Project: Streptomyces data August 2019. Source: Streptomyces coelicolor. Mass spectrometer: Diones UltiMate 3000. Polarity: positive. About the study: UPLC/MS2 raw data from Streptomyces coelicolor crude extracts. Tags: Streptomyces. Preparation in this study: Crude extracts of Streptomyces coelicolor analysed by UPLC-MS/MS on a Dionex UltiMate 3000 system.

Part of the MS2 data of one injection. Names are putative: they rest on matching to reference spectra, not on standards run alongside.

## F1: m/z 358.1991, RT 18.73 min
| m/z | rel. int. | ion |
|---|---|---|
| 70.0662 | 10 | C4H8N+ |
| 86.0972 | 100 | C5H12N+ |
| 116.0711 | 75 | C5H10NO2+ |
| 225.1239 | 4 | C11H17N2O3+ (C5H11NO3 lost) |
-> Ion C16H28N3O6+, likely [M+H]+ of C16H27N3O6; structure open.
Candidates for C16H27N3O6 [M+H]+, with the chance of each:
  CCC(C)C(NC(=O)C(CO)NC(C)=O)C(=O)N1CCCC1C(=O)O (in silico) (0.12)
  other (0.88)

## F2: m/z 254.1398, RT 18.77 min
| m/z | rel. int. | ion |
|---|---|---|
| 138.0553 | 32 | C7H8NO2+ (C6H12O2 lost) |
| 152.0708 | 8 | C8H10NO2+ (C5H10O2 lost) |
| 178.1223 | 9 | C11H16NO+ (C2H4O3 lost) |
| 190.0987 | 8 |  |
| 190.1231 | 25 | C12H16NO+ (CH2O2 + H2O lost) |
| 194.1179 | 80 | C11H16NO2+ (C2H4O2 lost) |
| 208.1088 | 32 | C12H16O3+• |
| 208.1338 | 100 | C12H18NO2+ (CH2O2 lost) |
| 236.1280 | 77 | C13H18NO3+ (H2O lost) |
| 254.1387 | 48 | C13H20NO4+ precursor |
-> Ion C13H20NO4+, likely [M+H]+ of C13H19NO4; structure open.

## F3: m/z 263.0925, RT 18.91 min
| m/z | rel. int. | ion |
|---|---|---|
| 157.0761 | 8 |  |
| 175.0869 | 7 |  |
| 181.0648 | 8 | C13H9O+ (CH6O4 lost) |
| 185.0596 | 8 | C12H9O2+ (C2H6O3 lost) |
| 199.0754 | 98 | C13H11O2+ (CH2O2 + H2O lost) |
| 203.0843 | 3 |  |
| 209.0592 | 3 |  |
| 221.0924 | 4 |  |
| 227.0702 | 100 | C14H11O3+ (2 H2O lost) |
| 245.0803 | 15 | C14H13O4+ (H2O lost) |
-> Ion C14H15O5+, likely [M+H]+ of C14H14O5; structure open.

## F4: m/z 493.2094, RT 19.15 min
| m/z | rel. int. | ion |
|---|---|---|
| 130.0654 | 22 | C9H8N+ |
| 159.0918 | 30 | C10H11N2+ |
| 187.0867 | 14 | C11H11N2O+ |
| 188.0707 | 64 | C11H10NO2+ |
| 201.1024 | 100 | C12H13N2O+ |
| 205.0974 | 39 | C11H13N2O2+ |
| 211.0872 | 2 |  |
| 229.0973 | 19 | C13H13N2O2+ |
| 247.1078 | 17 | C13H15N2O3+ |
-> Ion formula C26H29N4O6+; adduct and structure open.
Candidates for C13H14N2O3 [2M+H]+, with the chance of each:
  N-Acetyltryptophan, CC(=O)NC(Cc1c[nH]c2ccccc12)C(=O)O (0.30)
  other (0.70)

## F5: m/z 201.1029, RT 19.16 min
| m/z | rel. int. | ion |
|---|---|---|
| 132.0810 | 10 | C9H10N+ (C3H3NO lost) |
| 159.0918 | 100 | C10H11N2+ (C2H2O lost) |
| 160.0758 | 4 | C10H10NO+ (C2H3N lost) |
| 184.0761 | 4 |  |
| 201.1024 | 23 | C12H13N2O+ precursor |
-> Ion formula C12H13N2O+; adduct and structure open. Possibly formed in the source.

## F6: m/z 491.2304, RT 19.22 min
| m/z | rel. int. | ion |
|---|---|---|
| 70.0661 | 11 | C4H8N+ |
| 130.0654 | 20 | C9H8N+ |
| 159.0918 | 29 | C10H11N2+ |
| 187.0871 | 12 | C11H11N2O+ |
| 188.0707 | 60 | C11H10NO2+ |
| 201.1024 | 100 | C12H13N2O+ |
| 205.0973 | 41 | C11H13N2O2+ |
| 229.0971 | 19 | C13H13N2O2+ |
| 245.1285 | 52 | C14H17N2O2+ |
| 247.1082 | 17 | C13H15N2O3+ |
-> Ion formula C27H31N4O5+; adduct and structure open.

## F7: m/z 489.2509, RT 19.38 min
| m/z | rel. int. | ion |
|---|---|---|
| 70.0661 | 20 | C4H8N+ |
| 120.0811 | 12 | C8H10N+ |
| 217.1337 | 6 | C13H17N2O+ |
| 245.1285 | 100 | C14H17N2O2+ |
-> Ion formula C28H33N4O4+; adduct and structure open.

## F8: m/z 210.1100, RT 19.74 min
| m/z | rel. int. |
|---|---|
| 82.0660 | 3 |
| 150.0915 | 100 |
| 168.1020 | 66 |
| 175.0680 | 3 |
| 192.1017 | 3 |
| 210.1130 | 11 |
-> Unassigned.

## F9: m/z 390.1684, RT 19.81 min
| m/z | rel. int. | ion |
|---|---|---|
| 165.0664 | 11 | C8H9N2O2+ |
| 181.0970 | 68 | C9H13N2O2+ |
| 202.0864 | 13 | C12H12NO2+ (C7H12N2O4 lost) |
| 208.0972 | 11 | C11H14NO3+ (C8H10N2O3 lost) |
| 247.1068 | 23 |  |
| 249.0875 | 12 | C12H13N2O4+ (C7H11NO2 lost) |
| 293.1131 | 40 | C14H17N2O5+ (C5H7NO lost) |
| 340.8199 | 11 |  |
| 373.1389 | 100 | C19H21N2O6+ (NH3 lost) |
| 390.1655 | 45 | C19H24N3O6+ precursor |
-> Ion C19H24N3O6+, likely [M+H]+ of C19H23N3O6; structure open.

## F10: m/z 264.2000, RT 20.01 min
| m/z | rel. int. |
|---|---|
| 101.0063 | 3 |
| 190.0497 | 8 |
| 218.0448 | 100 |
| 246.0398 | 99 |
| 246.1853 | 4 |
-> Unassigned.

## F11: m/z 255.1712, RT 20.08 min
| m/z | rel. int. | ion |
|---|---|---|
| 70.0660 | 11 | C4H8N+ (C9H15NO3 lost) |
| 97.0655 | 3 |  |
| 112.1125 | 5 | C7H14N+ (C6H9NO3 lost) |
| 130.1228 | 100 | C7H16NO+ (C6H7NO2 lost) |
| 140.1072 | 4 |  |
| 166.1229 | 10 | C10H16NO+ (C3H7NO2 lost) |
| 209.1649 | 14 | C12H21N2O+ (CH2O2 lost) |
| 227.1755 | 5 | C12H23N2O2+ (CO lost) |
| 237.1599 | 37 | C13H21N2O2+ (H2O lost) |
| 255.1703 | 60 | C13H23N2O3+ precursor |
-> Ion C13H23N2O3+, likely [M+H]+ of C13H22N2O3; structure open.

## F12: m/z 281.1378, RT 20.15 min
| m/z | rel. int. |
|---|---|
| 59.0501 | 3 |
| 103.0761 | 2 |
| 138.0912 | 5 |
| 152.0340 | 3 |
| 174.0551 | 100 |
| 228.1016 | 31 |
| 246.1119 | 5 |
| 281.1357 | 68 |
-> No confident match or formula.

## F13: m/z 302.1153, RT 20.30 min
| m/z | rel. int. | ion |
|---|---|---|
| 98.0244 | 10 | C4H4NO2+ |
| 130.0654 | 72 | C9H8N+ (C6H8N2O4 lost) |
| 146.0603 | 19 | C9H8NO+ (C6H8N2O3 lost) |
| 159.0918 | 42 | C10H11N2+ (C5H5NO4 lost) |
| 188.0707 | 100 | C11H10NO2+ (C4H6N2O2 lost) |
| 211.0868 | 15 | C13H11N2O+ (C2H5NO3 lost) |
| 221.0706 | 9 | C14H9N2O+ (CH7NO3 lost) |
| 239.0816 | 38 | C14H11N2O2+ (CH5NO2 lost) |
| 256.1083 | 9 | C14H14N3O2+ (CH2O2 lost) |
| 285.0873 | 7 | C15H13N2O4+ (NH3 lost) |
-> Ion C15H16N3O4+, likely [M+H]+ of C15H15N3O4; structure open. Likely class: Carboxylic acids and derivatives.

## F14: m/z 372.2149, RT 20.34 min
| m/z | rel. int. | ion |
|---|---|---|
| 70.0660 | 7 | C4H8N+ |
| 86.0972 | 100 | C5H12N+ |
| 98.0969 | 6 | C6H12N+ |
| 116.0711 | 45 | C5H10NO2+ |
| 185.1285 | 15 | C9H17N2O2+ (C8H13NO4 lost) |
| 213.1228 | 11 | C10H17N2O3+ (C7H13NO3 lost) |
| 229.1547 | 6 | C11H21N2O3+ (C6H9NO3 lost) |
| 241.1193 | 5 | C11H17N2O4+ (C6H13NO2 lost) |
| 242.9969 | 5 |  |
| 259.1302 | 4 |  |
-> Ion C17H30N3O6+, likely [M+H]+ of C17H29N3O6; structure open. Likely class: Carboxylic acids and derivatives.

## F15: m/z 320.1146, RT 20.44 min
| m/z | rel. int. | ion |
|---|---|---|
| 111.0081 | 39 | C5H3O3+ |
| 175.0755 | 100 | C11H11O2+ (C5H7NO4 lost) |
| 177.0548 | 4 | C10H9O3+ (C6H9NO3 lost) |
| 199.0758 | 7 | C13H11O2+ (C3H7NO4 lost) |
| 215.0701 | 11 | C13H11O3+ (C3H7NO3 lost) |
| 217.0862 | 5 | C13H13O3+ (C3H5NO3 lost) |
| 243.0660 | 8 | C14H11O4+ (C2H7NO2 lost) |
| 267.0650 | 22 | C16H11O4+ (2 H2O + NH3 lost) |
| 285.0760 | 15 | C16H13O5+ (H2O + NH3 lost) |
| 303.0862 | 55 | C16H15O6+ (NH3 lost) |
-> Ion C16H18NO6+, likely [M+NH4]+ of C16H14O6; structure open.
Candidates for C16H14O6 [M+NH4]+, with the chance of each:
  CC1(O)CC(=O)c2c(Cc3cc(O)cc(=O)o3)cccc2O1 (0.19)
  EM18, CC1(O)CC(=O)c2c(O)cccc2C1c1cc(=O)cc(O)o1 (0.18)
  Mutactin, Cc1cc(O)c2c(c1-c1cc(=O)cc(O)o1)CC(O)CC2=O (0.03)
  other (0.60)

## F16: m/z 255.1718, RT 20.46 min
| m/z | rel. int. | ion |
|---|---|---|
| 70.0660 | 19 | C4H8N+ (C9H15NO3 lost) |
| 97.0654 | 8 | C6H9O+ (C7H14N2O2 lost) |
| 112.1124 | 4 |  |
| 130.1229 | 100 | C7H16NO+ (C6H7NO2 lost) |
| 166.1227 | 19 | C10H16NO+ (C3H7NO2 lost) |
| 194.1177 | 5 | C11H16NO2+ (C2H7NO lost) |
| 209.1649 | 11 | C12H21N2O+ (CH2O2 lost) |
| 227.1752 | 8 | C12H23N2O2+ (CO lost) |
| 237.1598 | 34 | C13H21N2O2+ (H2O lost) |
| 255.1702 | 73 | C13H23N2O3+ precursor |
-> Ion C13H23N2O3+, likely [M+H]+ of C13H22N2O3; structure open.

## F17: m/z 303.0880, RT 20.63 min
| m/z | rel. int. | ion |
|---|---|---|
| 68.9981 | 7 | C3HO2+ |
| 111.0081 | 68 | C5H3O3+ (C11H12O3 lost) |
| 175.0754 | 100 | C11H11O2+ (C5H4O4 lost) |
| 177.0546 | 7 | C10H9O3+ (C6H6O3 lost) |
| 199.0756 | 10 | C13H11O2+ (C3H4O4 lost) |
| 215.0703 | 11 | C13H11O3+ (C3H4O3 lost) |
| 243.0652 | 11 | C14H11O4+ (C2H4O2 lost) |
| 267.0652 | 17 | C16H11O4+ (2 H2O lost) |
| 285.0756 | 8 | C16H13O5+ (H2O lost) |
| 303.0855 | 6 | C16H15O6+ precursor |
-> Ion formula C16H15O6+; adduct and structure open.

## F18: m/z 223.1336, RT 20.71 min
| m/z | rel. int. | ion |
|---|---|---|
| 83.0500 | 12 | C5H7O+ (C8H12O2 lost) |
| 107.0861 | 100 | C8H11+ (C5H8O3 lost) |
| 117.0549 | 14 | C5H9O3+ (C8H10 lost) |
| 125.0963 | 20 | C8H13O+ (C5H6O2 lost) |
| 127.0391 | 16 | C6H7O3+ (C7H12 lost) |
| 153.0545 | 10 | C8H9O3+ (C5H10 lost) |
| 161.0961 | 21 | C11H13O+ (C2H6O2 lost) |
| 187.1118 | 78 | C13H15O+ (2 H2O lost) |
| 205.1218 | 45 | C13H17O2+ (H2O lost) |
| 223.1299 | 35 |  |
-> Ion formula C13H19O3+; adduct and structure open.

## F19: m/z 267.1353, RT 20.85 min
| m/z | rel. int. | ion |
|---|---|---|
| 134.0966 | 100 | C9H12N+ (C4H7NO4 lost) |
| 161.1074 | 28 | C10H13N2+ (C3H6O4 lost) |
| 162.0914 | 56 | C10H12NO+ (C3H7NO3 lost) |
| 179.1179 | 6 | C10H15N2O+ (C3H4O3 lost) |
| 193.1340 | 2 |  |
| 197.1285 | 40 | C10H17N2O2+ (C3H2O2 lost) |
| 203.1180 | 2 |  |
| 221.1281 | 4 | C12H17N2O2+ (CH2O2 lost) |
| 225.1233 | 9 | C11H17N2O3+ (C2H2O lost) |
| 239.1390 | 29 | C12H19N2O3+ (CO lost) |
-> Ion C13H19N2O4+, likely [M+H]+ of C13H18N2O4; structure open. Likely class: Carboxylic acids and derivatives.
Candidates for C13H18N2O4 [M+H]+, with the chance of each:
  CC(=O)NC(CCCCn1cccc1C=O)C(=O)O (in silico) (0.19)
  other (0.81)

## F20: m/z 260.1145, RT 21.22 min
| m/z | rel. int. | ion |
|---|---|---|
| 69.0708 | 25 | C5H9+ (C6H9NO6 lost) |
| 86.0973 | 28 | C5H12N+ (C6H6O6 lost) |
| 100.0399 | 36 | C4H6NO2+ (C7H12O4 lost) |
| 101.0239 | 14 | C4H5O3+ (C7H13NO3 lost) |
| 128.0345 | 42 | C5H6NO3+ (C6H12O3 lost) |
| 146.0451 | 7 | C5H8NO4+ (C6H10O2 lost) |
| 168.1020 | 53 | C9H14NO2+ (C2H4O4 lost) |
| 196.0969 | 100 | C10H14NO3+ (CH2O2 + H2O lost) |
| 214.1075 | 52 | C10H16NO4+ (CH2O2 lost) |
| 242.1020 | 6 | C11H16NO5+ (H2O lost) |
-> Ion C11H18NO6+, likely [M+H]+ of C11H17NO6; structure open.
Candidates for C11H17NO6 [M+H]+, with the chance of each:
  CCC(C)C(NC(=O)C(=O)CCC(=O)O)C(=O)O (in silico) (0.19)
  other (0.81)

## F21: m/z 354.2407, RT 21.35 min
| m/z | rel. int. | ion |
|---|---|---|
| 70.0661 | 99 | C4H8N+ |
| 84.0816 | 10 | C5H10N+ |
| 86.0973 | 38 | C5H12N+ |
| 98.0972 | 15 | C6H12N+ |
| 167.1544 | 100 | C10H19N2+ (C8H13NO4 lost) |
| 195.1493 | 56 | C11H19N2O+ (C7H13NO3 lost) |
| 201.1240 | 14 | C9H17N2O3+ (C9H15NO lost) |
| 223.1444 | 46 | C12H19N2O2+ (C6H13NO2 lost) |
| 257.1867 | 25 | C13H25N2O3+ (C5H7NO lost) |
| 354.2388 | 15 | C18H32N3O4+ precursor |
-> Ion C18H32N3O4+, likely [M+H]+ of C18H31N3O4; structure open.

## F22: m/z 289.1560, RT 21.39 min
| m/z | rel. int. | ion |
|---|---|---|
| 131.0493 | 3 |  |
| 146.0966 | 10 | C10H12N+ (C6H9NO3 lost) |
| 164.1072 | 33 | C10H14NO+ (C6H7NO2 lost) |
| 174.0915 | 11 | C11H12NO+ (C5H9NO2 lost) |
| 191.0338 | 5 |  |
| 198.1004 | 8 |  |
| 243.1492 | 25 | C15H19N2O+ (CH2O2 lost) |
| 271.1441 | 100 | C16H19N2O2+ (H2O lost) |
| 283.0126 | 4 |  |
| 289.1545 | 15 | C16H21N2O3+ precursor |
-> Ion C16H21N2O3+, likely [M+H]+ of C16H20N2O3; structure open.
Candidates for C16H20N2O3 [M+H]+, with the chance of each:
  O=C1C(Cc2ccccc2)N(CCO)C(=O)C2CCCN12 (in silico) (0.17)
  other (0.83)

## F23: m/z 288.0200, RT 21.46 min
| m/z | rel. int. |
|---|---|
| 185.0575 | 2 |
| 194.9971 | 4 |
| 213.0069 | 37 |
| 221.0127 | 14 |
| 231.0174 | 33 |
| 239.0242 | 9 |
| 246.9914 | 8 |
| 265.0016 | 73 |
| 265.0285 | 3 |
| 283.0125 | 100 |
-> Not annotated.

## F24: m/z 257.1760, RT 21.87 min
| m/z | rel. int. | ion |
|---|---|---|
| 67.0552 | 11 | C5H7+ (C9H18O4 lost) |
| 69.0708 | 17 | C5H9+ (C9H16O4 lost) |
| 81.0707 | 39 | C6H9+ (C8H16O4 lost) |
| 95.0862 | 14 | C7H11+ (C7H14O4 lost) |
| 121.1014 | 15 | C9H13+ (C5H12O4 lost) |
| 123.1171 | 100 | C9H15+ (C5H10O4 lost) |
| 127.0394 | 15 | C6H7O3+ (C8H18O lost) |
| 147.1170 | 12 | C11H15+ (C3H10O4 lost) |
| 183.1020 | 16 | C10H15O3+ (C4H10O lost) |
| 221.1536 | 57 | C14H21O2+ (2 H2O lost) |
-> Ion C14H25O4+, likely [M+H]+ of C14H24O4; structure open.

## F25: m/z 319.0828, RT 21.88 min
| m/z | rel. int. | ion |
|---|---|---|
| 189.0549 | 8 | C11H9O3+ (C5H6O4 lost) |
| 193.0499 | 20 | C10H9O4+ (C6H6O3 lost) |
| 217.0495 | 100 | C12H9O4+ (C4H6O3 lost) |
| 235.0611 | 20 | C12H11O5+ (C4H4O2 lost) |
| 259.0605 | 24 | C14H11O5+ (C2H4O2 lost) |
| 261.0402 | 7 | C13H9O6+ (C3H6O lost) |
| 267.8833 | 3 |  |
| 283.0603 | 8 | C16H11O5+ (2 H2O lost) |
| 285.8937 | 9 |  |
| 301.0711 | 17 | C16H13O6+ (H2O lost) |
-> Ion formula probably C16H15O7+.

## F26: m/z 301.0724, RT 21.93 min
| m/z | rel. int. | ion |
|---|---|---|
| 189.0543 | 5 | C11H9O3+ (C5H4O3 lost) |
| 217.0495 | 100 | C12H9O4+ (C4H4O2 lost) |
| 243.0290 | 4 | C13H7O5+ (C3H6O lost) |
| 259.0601 | 11 | C14H11O5+ (C2H2O lost) |
| 283.0601 | 6 | C16H11O5+ (H2O lost) |
| 301.0706 | 11 | C16H13O6+ precursor |
-> Ion formula C16H13O6+; adduct and structure open.

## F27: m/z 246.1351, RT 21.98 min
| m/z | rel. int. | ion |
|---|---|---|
| 74.0610 | 2 |  |
| 98.0607 | 21 | C5H8NO+ (C6H12O4 lost) |
| 102.0556 | 17 | C4H8NO2+ (C7H12O3 lost) |
| 116.0711 | 2 |  |
| 144.0657 | 100 | C6H10NO3+ (C5H10O2 lost) |
-> Ion C11H20NO5+, likely [M+H]+ of C11H19NO5; structure open.

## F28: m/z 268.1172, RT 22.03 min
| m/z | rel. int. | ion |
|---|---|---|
| 59.0502 | 3 | C3H7O+ |
| 166.0475 | 17 | C6H9NNaO3+ (C5H10O2 lost) |
| 180.1003 | 4 | C8H15NNaO2+ (C3H4O3 lost) |
| 184.0580 | 9 | C6H11NNaO4+ (C5H8O lost) |
| 222.1124 | 2 |  |
| 226.1058 | 3 | C9H17NNaO4+ (C2H2O lost) |
| 232.0609 | 2 |  |
| 240.0771 | 11 |  |
| 250.1047 | 2 | C11H17NNaO4+ (H2O lost) |
| 268.1155 | 100 | C11H19NNaO5+ precursor |
-> Ion C11H19NNaO5+, likely [M+Na]+ of C11H19NO5; structure open.

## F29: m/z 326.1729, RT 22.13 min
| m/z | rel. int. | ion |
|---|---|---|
| 70.0660 | 18 | C4H8N+ |
| 86.0971 | 6 | C5H12N+ |
| 116.0711 | 100 | C5H10NO2+ |
| 165.1023 | 6 | C9H13N2O+ (C6H11NO4 lost) |
| 181.0974 | 43 | C9H13N2O2+ (C6H11NO3 lost) |
| 183.1131 | 36 | C9H15N2O2+ (C6H9NO3 lost) |
| 280.1661 | 19 | C14H22N3O3+ (CH2O2 lost) |
| 282.1451 | 6 | C13H20N3O4+ (C2H4O lost) |
| 309.1446 | 78 | C15H21N2O5+ (NH3 lost) |
| 326.1710 | 44 | C15H24N3O5+ precursor |
-> Ion C15H24N3O5+, likely [M+H]+ of C15H23N3O5; structure open.

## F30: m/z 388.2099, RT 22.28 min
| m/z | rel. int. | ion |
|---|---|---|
| 72.0817 | 34 | C4H10N+ |
| 86.0972 | 47 | C5H12N+ |
| 114.0918 | 89 | C6H12NO+ |
| 128.1073 | 100 | C7H14NO+ |
| 130.0499 | 8 | C5H8NO3+ |
| 201.1236 | 15 | C9H17N2O3+ (C8H13NO4 lost) |
| 229.1179 | 16 | C10H17N2O4+ (C7H13NO3 lost) |
| 243.1345 | 10 | C11H19N2O4+ (C6H11NO3 lost) |
| 257.1138 | 16 | C11H17N2O5+ (C6H13NO2 lost) |
| 271.1284 | 10 | C12H19N2O5+ (C5H11NO2 lost) |
-> Ion C17H30N3O7+, likely [M+H]+ of C17H29N3O7; structure open.

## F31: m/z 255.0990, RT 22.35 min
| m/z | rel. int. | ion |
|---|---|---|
| 138.0186 | 9 | C6H4NO3+ (C5H11NO2 lost) |
| 138.0556 | 4 |  |
| 192.0656 | 43 | C10H10NO3+ (CH5NO2 lost) |
| 209.1292 | 4 |  |
| 210.0762 | 100 | C10H12NO4+ (CH3NO lost) |
| 213.9219 | 3 |  |
| 214.1628 | 6 |  |
| 237.0861 | 4 |  |
| 238.0710 | 91 | C11H12NO5+ (NH3 lost) |
-> Ion formula C11H15N2O5+; adduct and structure open.

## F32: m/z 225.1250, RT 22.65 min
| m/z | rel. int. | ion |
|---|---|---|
| 57.0710 | 4 | C4H9+ (C7H8N2O3 lost) |
| 68.0504 | 7 | C4H6N+ (C7H11NO3 lost) |
| 71.0865 | 5 | C5H11+ (C6H6N2O3 lost) |
| 80.0505 | 4 |  |
| 136.1122 | 61 | C9H14N+ (C2H3NO3 lost) |
| 179.1179 | 7 | C10H15N2O+ (CH2O2 lost) |
| 182.1177 | 100 | C10H16NO2+ (HNCO lost) |
| 208.0967 | 4 |  |
| 225.1239 | 34 | C11H17N2O3+ precursor |
-> Ion C11H17N2O3+, likely [M+H]+ of C11H16N2O3; structure open.

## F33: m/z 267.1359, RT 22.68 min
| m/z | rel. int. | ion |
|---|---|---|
| 70.0661 | 42 | C4H8N+ (C9H11NO4 lost) |
| 113.0602 | 18 | C6H9O2+ (C7H10N2O2 lost) |
| 142.1226 | 14 | C8H16NO+ (C5H3NO3 lost) |
| 155.0817 | 100 | C7H11N2O2+ (C6H8O2 lost) |
| 183.0765 | 22 | C8H11N2O3+ (C5H8O lost) |
| 193.1339 | 30 | C11H17N2O+ (C2H2O3 lost) |
| 211.1443 | 27 | C11H19N2O2+ (C2O2 lost) |
| 221.1293 | 24 | C12H17N2O2+ (CH2O2 lost) |
| 239.1395 | 46 | C12H19N2O3+ (CO lost) |
| 267.1342 | 27 | C13H19N2O4+ precursor |
-> Ion C13H19N2O4+; neutral C13H18N2O4, RDBE 6; structure open.

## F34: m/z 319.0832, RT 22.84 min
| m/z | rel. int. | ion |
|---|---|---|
| 111.0081 | 3 | C5H3O3+ |
| 125.0599 | 2 | C7H9O2+ (C9H6O5 lost) |
| 127.0393 | 11 | C6H7O3+ (C10H8O4 lost) |
| 151.0391 | 39 | C8H7O3+ (C8H8O4 lost) |
| 153.0183 | 5 | C7H5O4+ (C9H10O3 lost) |
| 191.0703 | 7 | C11H11O3+ (C5H4O4 lost) |
| 193.0497 | 7 | C10H9O4+ (C6H6O3 lost) |
| 195.0291 | 3 | C9H7O5+ (C7H8O2 lost) |
| 259.0601 | 100 | C14H11O5+ (C2H4O2 lost) |
| 301.0707 | 18 | C16H13O6+ (H2O lost) |
-> Neutral formula C16H14O7 ([M+H]+); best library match Octoketide 4b, SMILES Cc1cc(O)cc2c1C(=O)CC(O)(Cc1cc(=O)cc(O)o1)O2.

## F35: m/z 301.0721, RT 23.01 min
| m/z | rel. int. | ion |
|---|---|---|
| 70.0663 | 3 |  |
| 86.0974 | 3 |  |
| 116.0710 | 22 |  |
| 158.1176 | 9 |  |
| 191.0702 | 13 |  |
| 217.0495 | 11 | C12H9O4+ (C4H4O2 lost) |
| 255.0666 | 2 |  |
| 259.0602 | 100 | C14H11O5+ (C2H2O lost) |
| 301.0697 | 8 | C16H13O6+ precursor |
-> Ion formula C16H13O6+; adduct and structure open. Possibly formed in the source.

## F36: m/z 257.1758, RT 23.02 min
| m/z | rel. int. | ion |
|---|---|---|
| 81.0707 | 36 | C6H9+ (C8H16O4 lost) |
| 83.0499 | 9 | C5H7O+ (C9H18O3 lost) |
| 83.0864 | 9 | C6H11+ (C8H14O4 lost) |
| 121.1016 | 10 | C9H13+ (C5H12O4 lost) |
| 123.1171 | 100 | C9H15+ (C5H10O4 lost) |
| 127.0391 | 15 | C6H7O3+ (C8H18O lost) |
| 183.1017 | 9 | C10H15O3+ (C4H10O lost) |
| 221.1536 | 44 | C14H21O2+ (2 H2O lost) |
| 239.1641 | 13 | C14H23O3+ (H2O lost) |
| 257.1742 | 9 | C14H25O4+ precursor |
-> Ion C14H25O4+, likely [M+H]+ of C14H24O4; structure open.

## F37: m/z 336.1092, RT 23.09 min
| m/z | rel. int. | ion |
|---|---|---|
| 125.0601 | 3 |  |
| 127.0393 | 11 | C6H7O3+ |
| 151.0391 | 44 | C8H7O3+ (C8H11NO4 lost) |
| 153.0184 | 4 |  |
| 191.0707 | 3 |  |
| 193.0498 | 9 | C10H9O4+ (C6H9NO3 lost) |
| 195.0291 | 9 | C9H7O5+ (C7H11NO2 lost) |
| 259.0602 | 100 | C14H11O5+ (C2H7NO2 lost) |
| 301.0707 | 61 | C16H13O6+ (H2O + NH3 lost) |
| 319.0818 | 6 | C16H15O7+ (NH3 lost) |
-> Ion formula C16H18NO7+; adduct and structure open.

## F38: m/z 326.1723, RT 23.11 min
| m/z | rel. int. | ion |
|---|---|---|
| 70.0661 | 18 | C4H8N+ |
| 86.0972 | 15 | C5H12N+ |
| 98.0605 | 2 |  |
| 116.0710 | 100 | C5H10NO2+ |
| 138.0911 | 3 |  |
| 183.1129 | 36 | C9H15N2O2+ (C6H9NO3 lost) |
| 211.1075 | 3 |  |
| 229.1183 | 32 | C10H17N2O4+ (C5H7NO lost) |
| 283.1654 | 3 |  |
| 326.1736 | 4 | C15H24N3O5+ precursor |
-> Ion C15H24N3O5+, likely [M+H]+ of C15H23N3O5; structure open.
